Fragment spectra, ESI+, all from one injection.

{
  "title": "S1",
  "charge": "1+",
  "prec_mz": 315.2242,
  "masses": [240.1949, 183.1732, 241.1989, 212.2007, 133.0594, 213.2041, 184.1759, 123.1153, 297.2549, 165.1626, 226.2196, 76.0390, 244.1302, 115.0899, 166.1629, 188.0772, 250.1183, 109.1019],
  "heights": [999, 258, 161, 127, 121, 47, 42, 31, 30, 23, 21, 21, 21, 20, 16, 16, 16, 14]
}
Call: Ion C16H31N2O4+, likely [M+H]+ of C16H30N2O4; structure open. Class: Carboxylic acids and derivatives. RT = 5.1 min.
Structure candidates for C16H30N2O4 [M+H]+, most likely first: 0.44 2-[[2-(dodecanoylamino)acetyl]amino]acetic acid, CCCCCCCCCCCC(=O)NCC(=O)NCC(=O)O | 0.56 not listed
Peak formulas, by exact mass: 240.1949 C14H26NO2+ (C2H5NO2 lost) | 212.2007 C13H26NO+ | 183.1732 C12H23O+ | 133.0594 C4H9N2O3+

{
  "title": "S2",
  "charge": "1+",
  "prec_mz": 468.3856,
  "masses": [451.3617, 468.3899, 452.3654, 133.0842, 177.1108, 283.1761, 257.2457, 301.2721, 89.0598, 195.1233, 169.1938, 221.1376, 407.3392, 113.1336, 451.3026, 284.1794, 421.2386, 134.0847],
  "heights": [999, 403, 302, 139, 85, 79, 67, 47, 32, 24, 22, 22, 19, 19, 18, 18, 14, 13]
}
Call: Ion C24H54NO7+, likely [M+NH4]+ of C24H50O7; structure open. Class: Organooxygen compounds. RT = 6.6 min.
Structure candidates for C24H50O7 [M+NH4]+, most likely first: 0.48 Hexaethylene glycol monododecyl ether, CCCCCCCCCCCCOCCOCCOCCOCCOCCOCCO | 0.52 not listed
Peak formulas, by exact mass: 451.3617 C24H51O7+ (NH3 lost) | 283.1761 C12H27O7+ | 257.2457 C16H33O2+

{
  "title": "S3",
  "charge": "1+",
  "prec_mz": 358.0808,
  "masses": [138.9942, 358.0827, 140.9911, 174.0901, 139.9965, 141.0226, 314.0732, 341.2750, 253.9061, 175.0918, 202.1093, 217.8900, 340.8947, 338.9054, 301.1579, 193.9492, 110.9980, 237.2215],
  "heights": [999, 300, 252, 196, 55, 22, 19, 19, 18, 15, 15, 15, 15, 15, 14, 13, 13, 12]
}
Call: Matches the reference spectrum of Indomethacin. Formula C19H16ClNO4, ion [M+H]+, structure COc1ccc2c(c1)c(CC(=O)O)c(C)n2C(=O)c1ccc(Cl)cc1. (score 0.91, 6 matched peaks). RT = 5.2 min.
Peak formulas, by exact mass: 358.0827 C19H17ClNO4+ precursor | 174.0901 C11H12NO+ | 138.9942 C7H4ClO+ (*C(=O)c1ccc(Cl)cc1) | 110.9980 C6H4Cl+ (*c1ccc(Cl)cc1)

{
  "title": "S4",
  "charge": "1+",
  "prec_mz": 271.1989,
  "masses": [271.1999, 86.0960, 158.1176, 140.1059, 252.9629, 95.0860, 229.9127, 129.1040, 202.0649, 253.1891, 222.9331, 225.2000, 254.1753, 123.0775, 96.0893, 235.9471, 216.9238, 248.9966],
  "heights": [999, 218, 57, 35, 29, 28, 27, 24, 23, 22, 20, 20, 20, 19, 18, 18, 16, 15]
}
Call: Ion C14H27N2O3+, likely [M+H]+ of C14H26N2O3; structure open. Class: Carboxylic acids and derivatives. RT = 2.4 min.
Peak formulas, by exact mass: 271.1999 C14H27N2O3+ precursor | 254.1753 C14H24NO3+ (NH3 lost) | 253.1891 C14H25N2O2+ (H2O lost) | 158.1176 C8H16NO2+ | 140.1059 C8H14NO+ | 129.1040 C6H13N2O+ | 123.0775 C3H11N2O3+ | 95.0860 C7H11+ | 86.0960 C5H12N+

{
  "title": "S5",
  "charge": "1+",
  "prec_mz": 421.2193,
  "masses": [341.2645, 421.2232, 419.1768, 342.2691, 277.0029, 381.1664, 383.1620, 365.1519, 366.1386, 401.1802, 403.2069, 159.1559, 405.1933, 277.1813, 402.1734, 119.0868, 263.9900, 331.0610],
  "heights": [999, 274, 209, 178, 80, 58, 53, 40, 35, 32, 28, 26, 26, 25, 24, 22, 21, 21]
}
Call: Ion C18H38NaO7S+, likely [M+Na]+ of C18H38O7S; structure open. Class: Organic sulfuric acids and derivatives. RT = 6.1 min.
Structure candidates for C18H38O7S [M+Na]+, most likely first: 0.51 2-[2-(2-dodecoxyethoxy)ethoxy]ethyl hydrogen sulfate, CCCCCCCCCCCCOCCOCCOCCOS(=O)(=O)O | 0.49 not listed
Peak formulas, by exact mass: 421.2232 C18H38NaO7S+ precursor | 341.2645 C18H38NaO4+ (SO3 lost)

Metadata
Sample origin: Homo sapiens
Acquired on: maXis
Clinical group: healthy
Extract: ethanol-water 1:1
Method: C18 reverse phase, ESI positive, maXis
Material: facial skin swab
Title: Shiseido skin samples
Keywords: skin, beauty products
Accession: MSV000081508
